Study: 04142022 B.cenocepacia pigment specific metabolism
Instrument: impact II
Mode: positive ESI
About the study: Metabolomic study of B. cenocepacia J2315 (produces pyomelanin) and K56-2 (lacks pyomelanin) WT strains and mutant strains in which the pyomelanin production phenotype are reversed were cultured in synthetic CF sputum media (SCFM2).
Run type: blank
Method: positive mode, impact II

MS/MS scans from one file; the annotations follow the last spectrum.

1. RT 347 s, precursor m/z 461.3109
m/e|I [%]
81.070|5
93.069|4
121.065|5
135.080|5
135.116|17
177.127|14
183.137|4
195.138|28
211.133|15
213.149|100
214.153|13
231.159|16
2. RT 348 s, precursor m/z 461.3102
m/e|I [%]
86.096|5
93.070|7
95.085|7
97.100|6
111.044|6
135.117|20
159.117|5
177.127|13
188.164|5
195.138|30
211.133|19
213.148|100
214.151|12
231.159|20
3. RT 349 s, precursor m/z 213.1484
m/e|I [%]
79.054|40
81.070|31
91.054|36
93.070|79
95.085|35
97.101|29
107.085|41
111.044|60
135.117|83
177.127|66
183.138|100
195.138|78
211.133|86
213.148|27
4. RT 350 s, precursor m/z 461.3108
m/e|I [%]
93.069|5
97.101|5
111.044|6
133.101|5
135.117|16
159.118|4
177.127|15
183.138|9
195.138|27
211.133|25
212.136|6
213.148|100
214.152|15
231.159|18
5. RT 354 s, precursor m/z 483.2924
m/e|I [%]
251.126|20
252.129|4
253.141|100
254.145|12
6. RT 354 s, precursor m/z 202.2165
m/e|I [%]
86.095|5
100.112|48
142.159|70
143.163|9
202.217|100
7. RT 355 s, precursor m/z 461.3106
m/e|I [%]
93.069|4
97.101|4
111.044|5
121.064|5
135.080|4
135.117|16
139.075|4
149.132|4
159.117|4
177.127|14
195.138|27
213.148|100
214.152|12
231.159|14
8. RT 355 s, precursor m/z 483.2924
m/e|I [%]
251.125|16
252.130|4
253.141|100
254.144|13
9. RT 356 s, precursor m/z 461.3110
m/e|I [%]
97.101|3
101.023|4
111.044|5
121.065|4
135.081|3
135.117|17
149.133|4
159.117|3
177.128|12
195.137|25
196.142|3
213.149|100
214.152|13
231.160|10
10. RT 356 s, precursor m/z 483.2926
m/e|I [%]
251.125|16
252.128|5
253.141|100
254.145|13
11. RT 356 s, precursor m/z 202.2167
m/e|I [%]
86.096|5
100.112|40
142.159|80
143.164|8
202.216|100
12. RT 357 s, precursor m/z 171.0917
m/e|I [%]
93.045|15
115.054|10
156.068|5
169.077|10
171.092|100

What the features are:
1 (461.3109): Ion formula C24H45O8+; adduct and structure open.
Annotated peaks: m/z 81.070 C6H9+; m/z 93.069 C7H9+; m/z 121.065 C8H9O+; m/z 135.080 C9H11O+; m/z 135.116 C10H15+; m/z 177.127 C12H17O+; m/z 183.137 C11H19O2+; m/z 195.138 C12H19O2+; m/z 211.133 C12H19O3+; m/z 213.149 C12H21O3+; m/z 231.159 C12H23O4+
2 (461.3102): Ion formula C24H45O8+; adduct and structure open.
Annotated peaks: m/z 93.070 C7H9+; m/z 95.085 C7H11+; m/z 97.100 C7H13+; m/z 111.044 C6H7O2+; m/z 135.117 C10H15+; m/z 159.117 C12H15+; m/z 177.127 C12H17O+; m/z 195.138 C12H19O2+; m/z 211.133 C12H19O3+; m/z 213.148 C12H21O3+; m/z 231.159 C12H23O4+
3 (213.1484): Ion formula C12H21O3+; adduct and structure open.
Annotated peaks: m/z 79.054 C6H7+; m/z 81.070 C6H9+; m/z 91.054 C7H7+; m/z 93.070 C7H9+; m/z 95.085 C7H11+; m/z 97.101 C7H13+; m/z 107.085 C8H11+; m/z 111.044 C6H7O2+; m/z 135.117 C10H15+ (C2H6O3 lost); m/z 177.127 C12H17O+ (2 H2O lost); m/z 183.138 C11H19O2+ (CH2O lost); m/z 195.138 C12H19O2+ (H2O lost); m/z 213.148 C12H21O3+ (precursor)
4 (461.3108): Ion formula C24H45O8+; adduct and structure open.
Annotated peaks: m/z 93.069 C7H9+; m/z 97.101 C7H13+; m/z 111.044 C6H7O2+; m/z 133.101 C10H13+; m/z 135.117 C10H15+; m/z 177.127 C12H17O+; m/z 183.138 C11H19O2+; m/z 195.138 C12H19O2+; m/z 211.133 C12H19O3+; m/z 213.148 C12H21O3+; m/z 231.159 C12H23O4+
5 (483.2924): Ion formula C24H44NaO8+; adduct and structure open.
Annotated peaks: m/z 251.126 C12H20NaO4+; m/z 253.141 C12H22NaO4+
6 (202.2165): Ion C12H28NO+, likely [M+H]+ of C12H27NO; structure open. Class: Organonitrogen compounds.
Chance of each structure for C12H27NO [M+H]+: 4-(dibutylamino)butan-2-ol, CCCCN(CCCC)CCC(C)O (in silico), p=11%; other, p=89%
Annotated peaks: m/z 86.095 C5H12N+; m/z 100.112 C6H14N+; m/z 142.159 C9H20N+ (C3H8O lost); m/z 202.217 C12H28NO+ (precursor)
7 (461.3106): Ion formula C24H45O8+; adduct and structure open.
Annotated peaks: m/z 97.101 C7H13+; m/z 111.044 C6H7O2+; m/z 121.064 C8H9O+; m/z 135.117 C10H15+; m/z 139.075 C8H11O2+; m/z 159.117 C12H15+; m/z 177.127 C12H17O+; m/z 195.138 C12H19O2+; m/z 213.148 C12H21O3+; m/z 231.159 C12H23O4+
8 (483.2924): Ion formula C24H44NaO8+; adduct and structure open.
Annotated peaks: m/z 251.125 C12H20NaO4+; m/z 253.141 C12H22NaO4+
9 (461.3110): Ion formula C24H45O8+; adduct and structure open.
Annotated peaks: m/z 111.044 C6H7O2+; m/z 121.065 C8H9O+; m/z 135.117 C10H15+; m/z 177.128 C12H17O+; m/z 195.137 C12H19O2+; m/z 213.149 C12H21O3+
10 (483.2926): Ion formula C24H44NaO8+; adduct and structure open.
Annotated peaks: m/z 251.125 C12H20NaO4+; m/z 253.141 C12H22NaO4+
11 (202.2167): Ion C12H28NO+, likely [M+H]+ of C12H27NO; structure open. Class: Organonitrogen compounds.
Chance of each structure for C12H27NO [M+H]+: 4-(dibutylamino)butan-2-ol, CCCCN(CCCC)CCC(C)O (in silico), p=11%; other, p=89%
Annotated peaks: m/z 86.096 C5H12N+; m/z 100.112 C6H14N+; m/z 142.159 C9H20N+ (C3H8O lost); m/z 202.216 C12H28NO+ (precursor)
12 (171.0917): Ion C11H11N2+, likely [M+H]+ of C11H10N2; structure open.
Chance of each structure for C11H10N2 [M+H]+: 6-Phenylpyrid-3-ylamine, Nc1ccc(-c2ccccc2)nc1, p=7%; 2-(1-phenylethenyl)-1H-imidazole, C=C(c1ccccc1)c1ncc[nH]1, p=5%; 4-methyl-3-phenylpyridazine, Cc1ccnnc1-c1ccccc1, p=3%; other, p=85%
Annotated peaks: m/z 93.045 C5H5N2+ (C6H6 lost); m/z 115.054 C9H7+ (C2H4N2 lost); m/z 156.068 C10H8N2+•; m/z 171.092 C11H11N2+ (precursor)
